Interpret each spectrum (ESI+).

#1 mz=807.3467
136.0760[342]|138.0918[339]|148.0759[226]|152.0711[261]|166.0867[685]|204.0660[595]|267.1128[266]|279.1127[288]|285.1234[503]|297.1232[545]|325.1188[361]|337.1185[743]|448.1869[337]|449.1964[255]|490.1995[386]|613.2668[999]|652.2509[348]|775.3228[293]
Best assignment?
Likely formula C41H50N4O13 ([M+H]+, ion C41H51N4O13+). Retention time: 555 s.
Peak formulas, by exact mass: 136.0760 = C8H10NO+ | 138.0918 = C8H12NO+ | 148.0759 = C9H10NO+ | 152.0711 = C8H10NO2+ | 166.0867 = C9H12NO2+ | 204.0660 = C11H10NO3+ | 267.1128 = C16H15N2O2+ | 279.1127 = C17H15N2O2+ | 285.1234 = C16H17N2O3+ | 297.1232 = C17H17N2O3+ | 325.1188 = C18H17N2O4+ | 337.1185 = C19H17N2O4+ | 448.1869 = C25H26N3O5+ | 652.2509 = C33H38N3O11+ | 775.3228 = C40H47N4O12+
Chance of each structure for C41H50N4O13 [M+H]+: 47% C=CC1=C(C)C(Cc2[nH]c(C3c4[nH]c(Cc5[nH]c(C=O)c(C)c5CCOC5OC(CO)C(O)C(O)C5O)c(C)c4C(=O)C3C(=O)OC)c(CCC(=O)O)c2C)NC1=O | 53% something else

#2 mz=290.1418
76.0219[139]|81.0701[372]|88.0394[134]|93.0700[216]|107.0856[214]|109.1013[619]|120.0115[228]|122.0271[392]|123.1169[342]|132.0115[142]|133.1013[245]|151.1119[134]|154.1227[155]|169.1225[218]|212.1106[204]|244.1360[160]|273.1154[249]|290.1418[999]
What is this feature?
Likely formula C13H23NO4S ([M+H]+, ion C13H24NO4S+). Retention time: 541 s.
Peak formulas, by exact mass: 76.0219 = C2H6NS+ | 81.0701 = C6H9+ | 88.0394 = C3H6NO2+ | 93.0700 = C7H9+ | 107.0856 = C8H11+ | 109.1013 = C8H13+ | 120.0115 = C3H6NO2S+ | 122.0271 = C3H8NO2S+ | 123.1169 = C9H15+ | 132.0115 = C4H6NO2S+ | 133.1013 = C10H13+ | 151.1119 = C10H15O+ | 154.1227 = C9H16NO+ | 169.1225 = C10H17O2+ | 212.1106 = C11H18NOS+ | 244.1360 = C12H22NO2S+ | 273.1154 = C13H21O4S+ | 290.1418 = C13H24NO4S+ precursor

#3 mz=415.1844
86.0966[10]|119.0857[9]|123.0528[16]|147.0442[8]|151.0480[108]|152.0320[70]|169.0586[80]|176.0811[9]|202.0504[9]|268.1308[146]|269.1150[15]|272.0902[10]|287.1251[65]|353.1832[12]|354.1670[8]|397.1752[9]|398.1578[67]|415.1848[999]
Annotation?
Likely formula C20H28N2O6 ([M+Na]+, ion C20H28N2NaO6+). Retention time: 552 s.
Peak formulas, by exact mass: 86.0966 = C5H12N+ | 119.0857 = C9H11+ | 123.0528 = C4H8N2NaO+ | 147.0442 = C9H7O2+ | 151.0480 = C5H8N2NaO2+ | 152.0320 = C5H7NNaO3+ | 169.0586 = C5H10N2NaO3+ | 202.0504 = C11H8NO3+ | 268.1308 = C15H19NNaO2+ | 269.1150 = C15H18NaO3+ | 272.0902 = C13H15NNaO4+ | 353.1832 = C19H26N2NaO3+ | 354.1670 = C19H25NNaO4+ | 397.1752 = C20H26N2NaO5+ | 398.1578 = C20H25NNaO6+ | 415.1848 = C20H28N2NaO6+ precursor
Chance of each structure for C20H28N2O6 [M+Na]+: 45% CC(C=CC1(O)C(C)=CC(=O)CC1(C)C)=CC(=O)NC(CCC(N)=O)C(=O)O | 55% something else

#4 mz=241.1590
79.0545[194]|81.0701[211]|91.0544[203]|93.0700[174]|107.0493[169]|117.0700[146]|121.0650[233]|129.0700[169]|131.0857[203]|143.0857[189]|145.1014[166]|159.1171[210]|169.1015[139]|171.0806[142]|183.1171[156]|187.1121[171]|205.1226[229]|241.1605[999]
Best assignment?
The ion is C17H21O+. Retention time: 552 s.
Peak formulas, by exact mass: 79.0545 = C6H7+ | 81.0701 = C6H9+ | 91.0544 = C7H7+ | 93.0700 = C7H9+ | 107.0493 = C7H7O+ | 117.0700 = C9H9+ | 121.0650 = C8H9O+ | 129.0700 = C10H9+ | 131.0857 = C10H11+ | 143.0857 = C11H11+ | 145.1014 = C11H13+ | 159.1171 = C12H15+ | 169.1015 = C13H13+ | 171.0806 = C12H11O+ | 183.1171 = C14H15+ | 187.1121 = C13H15O+ | 241.1605 = C17H21O+ precursor

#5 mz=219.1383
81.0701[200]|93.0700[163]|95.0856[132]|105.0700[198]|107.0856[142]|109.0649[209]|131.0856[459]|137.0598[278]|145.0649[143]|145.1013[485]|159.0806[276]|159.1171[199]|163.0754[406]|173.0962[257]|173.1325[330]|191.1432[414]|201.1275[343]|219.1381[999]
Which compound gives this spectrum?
The ion is C14H19O2+. Retention time: 539 s.
Peak formulas, by exact mass: 81.0701 = C6H9+ | 93.0700 = C7H9+ | 95.0856 = C7H11+ | 105.0700 = C8H9+ | 107.0856 = C8H11+ | 109.0649 = C7H9O+ | 131.0856 = C10H11+ | 137.0598 = C8H9O2+ | 145.0649 = C10H9O+ | 145.1013 = C11H13+ | 159.0806 = C11H11O+ | 159.1171 = C12H15+ | 163.0754 = C10H11O2+ | 173.0962 = C12H13O+ | 173.1325 = C13H17+ | 191.1432 = C13H19O+ | 201.1275 = C14H17O+ | 219.1381 = C14H19O2+ precursor

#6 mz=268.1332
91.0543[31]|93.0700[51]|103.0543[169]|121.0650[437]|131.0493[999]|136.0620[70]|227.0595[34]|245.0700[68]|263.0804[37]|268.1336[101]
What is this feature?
The ion is C17H18NO2+. Retention time: 547 s.
Peak formulas, by exact mass: 93.0700 = C7H9+ | 103.0543 = C8H7+ | 121.0650 = C8H9O+ | 131.0493 = C9H7O+ | 268.1336 = C17H18NO2+ precursor

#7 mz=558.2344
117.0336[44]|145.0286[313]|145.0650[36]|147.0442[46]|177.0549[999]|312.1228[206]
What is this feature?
The ion is C29H36NO10+. Retention time: 545 s.
Peak formulas, by exact mass: 117.0336 = C8H5O+ | 145.0286 = C9H5O2+ | 147.0442 = C9H7O2+ | 177.0549 = C10H9O3+ | 312.1228 = C18H18NO4+

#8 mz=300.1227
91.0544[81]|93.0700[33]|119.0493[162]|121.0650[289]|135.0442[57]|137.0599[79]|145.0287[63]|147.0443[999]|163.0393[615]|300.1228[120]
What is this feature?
The ion is C17H18NO4+. Retention time: 541 s.
Peak formulas, by exact mass: 91.0544 = C7H7+ | 119.0493 = C8H7O+ | 121.0650 = C8H9O+ | 135.0442 = C8H7O2+ | 137.0599 = C8H9O2+ | 145.0287 = C9H5O2+ | 147.0443 = C9H7O2+ | 163.0393 = C9H7O3+ | 300.1228 = C17H18NO4+ precursor

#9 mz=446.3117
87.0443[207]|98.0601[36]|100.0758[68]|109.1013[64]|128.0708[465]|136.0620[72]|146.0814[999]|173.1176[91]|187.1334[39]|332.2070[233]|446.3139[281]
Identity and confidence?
Ion formula probably C23H44NO7+. Retention time: 545 s.
Peak formulas, by exact mass: 87.0443 = C4H7O2+ | 100.0758 = C5H10NO+ | 109.1013 = C8H13+ | 128.0708 = C6H10NO2+ | 146.0814 = C6H12NO3+ | 173.1176 = C9H17O3+ | 332.2070 = C16H30NO6+ | 446.3139 = C23H44NO7+ precursor

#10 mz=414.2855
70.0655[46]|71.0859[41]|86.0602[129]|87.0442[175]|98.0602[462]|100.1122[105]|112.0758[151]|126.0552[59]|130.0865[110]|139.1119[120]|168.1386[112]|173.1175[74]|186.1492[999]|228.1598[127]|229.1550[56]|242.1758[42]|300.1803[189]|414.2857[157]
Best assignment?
Likely formula C22H39NO6 ([M+H]+, ion C22H40NO6+). Retention time: 534 s.
Peak formulas, by exact mass: 70.0655 = C4H8N+ | 71.0859 = C5H11+ | 86.0602 = C4H8NO+ | 87.0442 = C4H7O2+ | 98.0602 = C5H8NO+ | 100.1122 = C6H14N+ | 112.0758 = C6H10NO+ | 126.0552 = C6H8NO2+ | 130.0865 = C6H12NO2+ | 139.1119 = C9H15O+ | 168.1386 = C10H18NO+ | 173.1175 = C9H17O3+ | 186.1492 = C10H20NO2+ | 228.1598 = C12H22NO3+ | 242.1758 = C13H24NO3+ | 300.1803 = C15H26NO5+ | 414.2857 = C22H40NO6+ precursor

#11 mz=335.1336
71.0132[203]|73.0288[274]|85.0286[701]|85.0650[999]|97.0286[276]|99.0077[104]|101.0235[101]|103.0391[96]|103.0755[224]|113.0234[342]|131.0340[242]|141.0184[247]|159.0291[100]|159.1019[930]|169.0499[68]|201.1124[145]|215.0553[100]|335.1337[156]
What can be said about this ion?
The ion is C14H23O9+. Retention time: 533 s.
Peak formulas, by exact mass: 71.0132 = C3H3O2+ | 73.0288 = C3H5O2+ | 85.0286 = C4H5O2+ | 85.0650 = C5H9O+ | 97.0286 = C5H5O2+ | 99.0077 = C4H3O3+ | 101.0235 = C4H5O3+ | 103.0391 = C4H7O3+ | 103.0755 = C5H11O2+ | 113.0234 = C5H5O3+ | 131.0340 = C5H7O4+ | 141.0184 = C6H5O4+ | 159.0291 = C6H7O5+ | 159.1019 = C8H15O3+ | 169.0499 = C8H9O4+ | 201.1124 = C10H17O4+ | 215.0553 = C9H11O6+ | 335.1337 = C14H23O9+ precursor

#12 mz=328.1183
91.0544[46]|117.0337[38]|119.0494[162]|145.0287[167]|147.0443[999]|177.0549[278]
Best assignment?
The ion is C18H18NO5+. Retention time: 557 s.
Peak formulas, by exact mass: 91.0544 = C7H7+ | 119.0494 = C8H7O+ | 145.0287 = C9H5O2+ | 147.0443 = C9H7O2+ | 177.0549 = C10H9O3+

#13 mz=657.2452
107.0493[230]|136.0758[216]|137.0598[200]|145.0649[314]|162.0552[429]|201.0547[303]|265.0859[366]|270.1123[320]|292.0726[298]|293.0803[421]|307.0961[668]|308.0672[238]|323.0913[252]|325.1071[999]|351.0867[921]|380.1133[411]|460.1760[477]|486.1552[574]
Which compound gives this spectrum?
Likely formula C36H36N2O10 ([M+H]+, ion C36H37N2O10+). Retention time: 549 s.
Peak formulas, by exact mass: 107.0493 = C7H7O+ | 136.0758 = C8H10NO+ | 137.0598 = C8H9O2+ | 145.0649 = C10H9O+ | 162.0552 = C9H8NO2+ | 201.0547 = C12H9O3+ | 265.0859 = C17H13O3+ | 270.1123 = C16H16NO3+ | 292.0726 = C18H12O4+• | 293.0803 = C18H13O4+ | 307.0961 = C19H15O4+ | 308.0672 = C18H12O5+• | 323.0913 = C19H15O5+ | 325.1071 = C19H17O5+ | 351.0867 = C20H15O6+ | 380.1133 = C21H18NO6+ | 460.1760 = C27H26NO6+ | 486.1552 = C28H24NO7+
Chance of each structure for C36H36N2O10 [M+H]+: 17% COc1cc(C2Oc3c(OC)cc(C=CC(=O)NCC(O)c4ccc(O)cc4)cc3C2C(=O)NCC(O)c2ccc(O)cc2)ccc1O (in silico) | 83% something else

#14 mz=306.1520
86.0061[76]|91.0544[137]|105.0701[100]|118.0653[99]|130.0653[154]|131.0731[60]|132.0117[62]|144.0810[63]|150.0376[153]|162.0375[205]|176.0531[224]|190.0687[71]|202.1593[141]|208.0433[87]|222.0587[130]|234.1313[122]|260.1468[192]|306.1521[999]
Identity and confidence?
The ion is C17H24NO2S+. Another ion of the same compound would help confirm this. Retention time: 547 s.
Peak formulas, by exact mass: 86.0061 = C3H4NS+ | 91.0544 = C7H7+ | 105.0701 = C8H9+ | 118.0653 = C8H8N+ | 130.0653 = C9H8N+ | 131.0731 = C9H9N+• | 132.0117 = C4H6NO2S+ | 144.0810 = C10H10N+ | 150.0376 = C8H8NS+ | 162.0375 = C9H8NS+ | 176.0531 = C10H10NS+ | 190.0687 = C11H12NS+ | 202.1593 = C14H20N+ | 208.0433 = C10H10NO2S+ | 222.0587 = C11H12NO2S+ | 234.1313 = C14H20NS+ | 260.1468 = C16H22NS+ | 306.1521 = C17H24NO2S+ precursor

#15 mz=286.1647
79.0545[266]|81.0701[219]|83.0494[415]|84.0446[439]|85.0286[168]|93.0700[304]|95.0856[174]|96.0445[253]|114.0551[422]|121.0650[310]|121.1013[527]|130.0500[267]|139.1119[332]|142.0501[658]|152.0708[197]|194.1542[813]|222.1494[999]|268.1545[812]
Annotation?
Likely formula C14H23NO5 ([M+H]+, ion C14H24NO5+). Likely class: Carboxylic acids and derivatives. Retention time: 551 s.
Peak formulas, by exact mass: 79.0545 = C6H7+ | 81.0701 = C6H9+ | 83.0494 = C5H7O+ | 84.0446 = C4H6NO+ | 85.0286 = C4H5O2+ | 93.0700 = C7H9+ | 95.0856 = C7H11+ | 96.0445 = C5H6NO+ | 114.0551 = C5H8NO2+ | 121.0650 = C8H9O+ | 121.1013 = C9H13+ | 130.0500 = C5H8NO3+ | 139.1119 = C9H15O+ | 142.0501 = C6H8NO3+ | 152.0708 = C8H10NO2+ | 194.1542 = C12H20NO+ | 222.1494 = C13H20NO2+ | 268.1545 = C14H22NO4+

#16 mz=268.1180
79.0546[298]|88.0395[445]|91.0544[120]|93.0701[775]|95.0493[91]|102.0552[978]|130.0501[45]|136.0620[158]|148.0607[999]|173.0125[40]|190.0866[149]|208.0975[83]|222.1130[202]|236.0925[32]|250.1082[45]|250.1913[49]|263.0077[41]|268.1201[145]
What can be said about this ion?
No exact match. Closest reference: N-Phenylacetylglutamic acid, O=C(O)CCC(NC(=O)Cc1ccccc1)C(=O)O ([M+H]+ 266.1023), shifted by +2.0157 (+H2). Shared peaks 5, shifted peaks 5. Ion C13H18NO5+, neutral C13H17NO5. Treat the relationship as a lead only. Retention time: 558 s.
Peak formulas, by exact mass: 88.0395 = C3H6NO2+ | 91.0544 = C7H7+ | 93.0701 = C7H9+ | 102.0552 = C4H8NO2+ | 130.0501 = C5H8NO3+ | 148.0607 = C5H10NO4+ | 208.0975 = C11H14NO3+ | 222.1130 = C12H16NO3+ | 236.0925 = C12H14NO4+ | 250.1082 = C13H16NO4+ | 268.1201 = C13H18NO5+ precursor

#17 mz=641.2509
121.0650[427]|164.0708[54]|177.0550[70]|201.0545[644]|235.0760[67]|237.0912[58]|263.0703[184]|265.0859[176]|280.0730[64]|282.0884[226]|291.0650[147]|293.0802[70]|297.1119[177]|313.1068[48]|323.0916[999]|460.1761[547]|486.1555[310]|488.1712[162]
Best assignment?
Likely formula C36H36N2O9 ([M+H]+, ion C36H37N2O9+). Retention time: 546 s.
Peak formulas, by exact mass: 121.0650 = C8H9O+ | 164.0708 = C9H10NO2+ | 177.0550 = C10H9O3+ | 201.0545 = C12H9O3+ | 235.0760 = C16H11O2+ | 237.0912 = C16H13O2+ | 263.0703 = C17H11O3+ | 265.0859 = C17H13O3+ | 282.0884 = C17H14O4+• | 291.0650 = C18H11O4+ | 293.0802 = C18H13O4+ | 297.1119 = C18H17O4+ | 313.1068 = C18H17O5+ | 323.0916 = C19H15O5+ | 460.1761 = C27H26NO6+ | 486.1555 = C28H24NO7+ | 488.1712 = C28H26NO7+

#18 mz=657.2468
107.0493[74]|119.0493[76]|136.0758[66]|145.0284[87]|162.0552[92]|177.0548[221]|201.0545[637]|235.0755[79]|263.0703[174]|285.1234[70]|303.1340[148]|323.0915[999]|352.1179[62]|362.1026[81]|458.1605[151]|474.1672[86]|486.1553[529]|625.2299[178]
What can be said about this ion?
Likely formula C36H36N2O10 ([M+H]+, ion C36H37N2O10+). Retention time: 528 s.
Peak formulas, by exact mass: 107.0493 = C7H7O+ | 119.0493 = C8H7O+ | 136.0758 = C8H10NO+ | 145.0284 = C9H5O2+ | 162.0552 = C9H8NO2+ | 177.0548 = C10H9O3+ | 201.0545 = C12H9O3+ | 235.0755 = C16H11O2+ | 263.0703 = C17H11O3+ | 285.1234 = C16H17N2O3+ | 303.1340 = C16H19N2O4+ | 323.0915 = C19H15O5+ | 352.1179 = C20H18NO5+ | 362.1026 = C21H16NO5+ | 458.1605 = C27H24NO6+ | 486.1553 = C28H24NO7+
Chance of each structure for C36H36N2O10 [M+H]+: 9% COc1cc(C2c3cc(O)c(OC)cc3C=C(C(=O)NCC(O)c3ccc(O)cc3)C2C(=O)NCC(O)c2ccc(O)cc2)ccc1O (in silico) | 4% COc1cc(C2Oc3c(OC)cc(C=CC(=O)NCC(O)c4ccc(O)cc4)cc3C2C(=O)NCC(O)c2ccc(O)cc2)ccc1O (in silico) | 87% something else

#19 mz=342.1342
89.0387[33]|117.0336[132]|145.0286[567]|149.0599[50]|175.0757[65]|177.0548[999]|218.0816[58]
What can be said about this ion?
The ion is C19H20NO5+. Retention time: 532 s.
Peak formulas, by exact mass: 117.0336 = C8H5O+ | 145.0286 = C9H5O2+ | 149.0599 = C9H9O2+ | 175.0757 = C11H11O2+ | 177.0548 = C10H9O3+ | 218.0816 = C12H12NO3+

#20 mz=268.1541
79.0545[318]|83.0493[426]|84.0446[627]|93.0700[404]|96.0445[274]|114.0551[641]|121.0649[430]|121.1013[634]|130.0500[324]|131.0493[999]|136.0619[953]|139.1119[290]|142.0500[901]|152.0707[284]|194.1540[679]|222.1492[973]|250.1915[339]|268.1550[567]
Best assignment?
The ion is C14H22NO4+. Likely class: Carboxylic acids and derivatives. May be an in-source fragment of scan 15. Retention time: 551 s.
Peak formulas, by exact mass: 79.0545 = C6H7+ | 83.0493 = C5H7O+ | 84.0446 = C4H6NO+ | 93.0700 = C7H9+ | 96.0445 = C5H6NO+ | 114.0551 = C5H8NO2+ | 121.0649 = C8H9O+ | 121.1013 = C9H13+ | 130.0500 = C5H8NO3+ | 131.0493 = C9H7O+ | 139.1119 = C9H15O+ | 142.0500 = C6H8NO3+ | 152.0707 = C8H10NO2+ | 194.1540 = C12H20NO+ | 222.1492 = C13H20NO2+ | 268.1550 = C14H22NO4+ precursor

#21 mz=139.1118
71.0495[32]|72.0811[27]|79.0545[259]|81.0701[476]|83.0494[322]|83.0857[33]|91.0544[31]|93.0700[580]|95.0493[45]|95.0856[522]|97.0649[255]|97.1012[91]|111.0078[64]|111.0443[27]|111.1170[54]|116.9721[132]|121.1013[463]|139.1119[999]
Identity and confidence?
The ion is C9H15O+. Retention time: 551 s.
Peak formulas, by exact mass: 71.0495 = C4H7O+ | 79.0545 = C6H7+ | 81.0701 = C6H9+ | 83.0494 = C5H7O+ | 83.0857 = C6H11+ | 91.0544 = C7H7+ | 93.0700 = C7H9+ | 95.0493 = C6H7O+ | 95.0856 = C7H11+ | 97.0649 = C6H9O+ | 97.1012 = C7H13+ | 111.1170 = C8H15+ | 121.1013 = C9H13+ | 139.1119 = C9H15O+ precursor

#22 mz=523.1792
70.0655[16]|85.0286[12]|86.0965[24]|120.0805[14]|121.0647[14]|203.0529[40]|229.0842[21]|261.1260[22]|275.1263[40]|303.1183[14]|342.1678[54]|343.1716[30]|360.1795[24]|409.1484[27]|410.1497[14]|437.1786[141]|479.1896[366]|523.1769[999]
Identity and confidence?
Likely formula C23H32O12 ([M+Na]+, ion C23H32NaO12+). Retention time: 533 s.
Peak formulas, by exact mass: 203.0529 = C6H12NaO6+ | 229.0842 = C12H14NaO3+ | 261.1260 = C17H18NaO+ | 275.1263 = C14H20NaO4+ | 342.1678 = C17H26O7+• | 437.1786 = C20H30NaO9+ | 479.1896 = C22H32NaO10+ | 523.1769 = C23H32NaO12+ precursor

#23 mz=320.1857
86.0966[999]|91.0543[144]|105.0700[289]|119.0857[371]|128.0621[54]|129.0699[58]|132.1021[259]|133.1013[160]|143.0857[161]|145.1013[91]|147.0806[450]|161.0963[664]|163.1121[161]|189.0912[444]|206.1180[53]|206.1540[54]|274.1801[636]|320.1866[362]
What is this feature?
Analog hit: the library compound | CCC1CC2C(=O)CCC2C(C(=O)N=C(C(=O)O)C(C)CC)C1 | [M+H]+ | delta -2.0157 | -H2. 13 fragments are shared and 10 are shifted. So [M+H]+ of C18H25NO4. The link is tentative. Retention time: 533 s.
Peak formulas, by exact mass: 86.0966 = C5H12N+ | 91.0543 = C7H7+ | 105.0700 = C8H9+ | 119.0857 = C9H11+ | 132.1021 = C6H14NO2+ | 133.1013 = C10H13+ | 143.0857 = C11H11+ | 145.1013 = C11H13+ | 161.0963 = C11H13O+ | 163.1121 = C11H15O+ | 189.0912 = C12H13O2+ | 274.1801 = C17H24NO2+ | 320.1866 = C18H26NO4+ precursor

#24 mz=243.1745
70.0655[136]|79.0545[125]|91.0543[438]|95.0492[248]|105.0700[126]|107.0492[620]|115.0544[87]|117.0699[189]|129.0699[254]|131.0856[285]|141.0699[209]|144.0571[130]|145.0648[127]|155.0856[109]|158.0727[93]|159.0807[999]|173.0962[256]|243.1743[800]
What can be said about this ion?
Precursor ion composition C17H23O+; no structure assigned. Retention time: 529 s.
Peak formulas, by exact mass: 79.0545 = C6H7+ | 91.0543 = C7H7+ | 95.0492 = C6H7O+ | 105.0700 = C8H9+ | 107.0492 = C7H7O+ | 115.0544 = C9H7+ | 117.0699 = C9H9+ | 129.0699 = C10H9+ | 131.0856 = C10H11+ | 141.0699 = C11H9+ | 144.0571 = C10H8O+• | 145.0648 = C10H9O+ | 155.0856 = C12H11+ | 159.0807 = C11H11O+ | 173.0962 = C12H13O+ | 243.1743 = C17H23O+ precursor

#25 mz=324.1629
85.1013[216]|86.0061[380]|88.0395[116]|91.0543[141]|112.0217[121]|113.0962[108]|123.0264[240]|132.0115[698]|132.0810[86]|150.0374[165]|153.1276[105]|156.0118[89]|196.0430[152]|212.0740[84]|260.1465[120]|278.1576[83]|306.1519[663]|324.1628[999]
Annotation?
Likely formula C17H25NO3S ([M+H]+, ion C17H26NO3S+). Retention time: 537 s.
Peak formulas, by exact mass: 85.1013 = C6H13+ | 86.0061 = C3H4NS+ | 88.0395 = C3H6NO2+ | 91.0543 = C7H7+ | 112.0217 = C5H6NS+ | 113.0962 = C7H13O+ | 123.0264 = C7H7S+ | 132.0115 = C4H6NO2S+ | 132.0810 = C9H10N+ | 150.0374 = C8H8NS+ | 153.1276 = C10H17O+ | 156.0118 = C6H6NO2S+ | 196.0430 = C9H10NO2S+ | 212.0740 = C10H14NO2S+ | 260.1465 = C16H22NS+ | 278.1576 = C16H24NOS+ | 306.1519 = C17H24NO2S+ | 324.1628 = C17H26NO3S+ precursor
Chance of each structure for C17H25NO3S [M+H]+: 14% CCCCCCC(=O)C=CC=CC=CC1NC(C(=O)O)CS1 (in silico) | 86% something else

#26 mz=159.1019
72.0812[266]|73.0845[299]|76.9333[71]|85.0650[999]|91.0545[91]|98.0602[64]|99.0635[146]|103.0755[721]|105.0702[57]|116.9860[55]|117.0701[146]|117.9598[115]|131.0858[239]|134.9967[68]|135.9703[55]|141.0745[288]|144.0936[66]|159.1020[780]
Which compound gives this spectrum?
The ion is C8H15O3+. Retention time: 555 s.
Peak formulas, by exact mass: 85.0650 = C5H9O+ | 91.0545 = C7H7+ | 103.0755 = C5H11O2+ | 105.0702 = C8H9+ | 159.1020 = C8H15O3+ precursor
Chance of each structure for C8H14O3 [M+H]+: 34% oxolan-2-ylmethyl propanoate, CCC(=O)OCC1CCCO1 | 21% 3-oxopropyl 3-methylbutanoate, CC(C)CC(=O)OCCC=O | 45% something else

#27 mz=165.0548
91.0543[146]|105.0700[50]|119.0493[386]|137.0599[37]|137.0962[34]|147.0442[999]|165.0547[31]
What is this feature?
The ion is C9H9O3+. Retention time: 533 s.
Peak formulas, by exact mass: 91.0543 = C7H7+ | 119.0493 = C8H7O+ | 147.0442 = C9H7O2+ | 165.0547 = C9H9O3+ precursor

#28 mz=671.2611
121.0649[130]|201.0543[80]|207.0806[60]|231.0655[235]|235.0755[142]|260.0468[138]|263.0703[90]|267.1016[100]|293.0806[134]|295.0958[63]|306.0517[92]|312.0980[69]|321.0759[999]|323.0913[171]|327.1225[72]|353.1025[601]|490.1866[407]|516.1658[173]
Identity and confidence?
Likely formula C37H38N2O10 ([M+H]+, ion C37H39N2O10+). Retention time: 548 s.
Peak formulas, by exact mass: 121.0649 = C8H9O+ | 201.0543 = C12H9O3+ | 207.0806 = C15H11O+ | 231.0655 = C13H11O4+ | 235.0755 = C16H11O2+ | 263.0703 = C17H11O3+ | 267.1016 = C17H15O3+ | 293.0806 = C18H13O4+ | 295.0958 = C18H15O4+ | 321.0759 = C19H13O5+ | 323.0913 = C19H15O5+ | 327.1225 = C19H19O5+ | 353.1025 = C20H17O6+ | 490.1866 = C28H28NO7+ | 516.1658 = C29H26NO8+

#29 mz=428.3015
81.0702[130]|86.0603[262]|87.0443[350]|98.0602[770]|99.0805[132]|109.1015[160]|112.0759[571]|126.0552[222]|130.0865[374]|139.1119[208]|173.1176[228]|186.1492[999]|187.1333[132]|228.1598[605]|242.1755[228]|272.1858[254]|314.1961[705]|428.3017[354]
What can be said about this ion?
Ion formula probably C23H42NO6+. Retention time: 557 s.
Peak formulas, by exact mass: 81.0702 = C6H9+ | 86.0603 = C4H8NO+ | 87.0443 = C4H7O2+ | 98.0602 = C5H8NO+ | 99.0805 = C6H11O+ | 109.1015 = C8H13+ | 112.0759 = C6H10NO+ | 126.0552 = C6H8NO2+ | 130.0865 = C6H12NO2+ | 139.1119 = C9H15O+ | 173.1176 = C9H17O3+ | 186.1492 = C10H20NO2+ | 187.1333 = C10H19O3+ | 228.1598 = C12H22NO3+ | 242.1755 = C13H24NO3+ | 272.1858 = C14H26NO4+ | 314.1961 = C16H28NO5+ | 428.3017 = C23H42NO6+ precursor

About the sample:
Organism: Solanum lycopersicum
MS platform: Q Exactive
Material: Mesocarp
Extract: methanol-water (1:1)
Method: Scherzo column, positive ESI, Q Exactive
Study: Tomato Endophyte Positive Mode
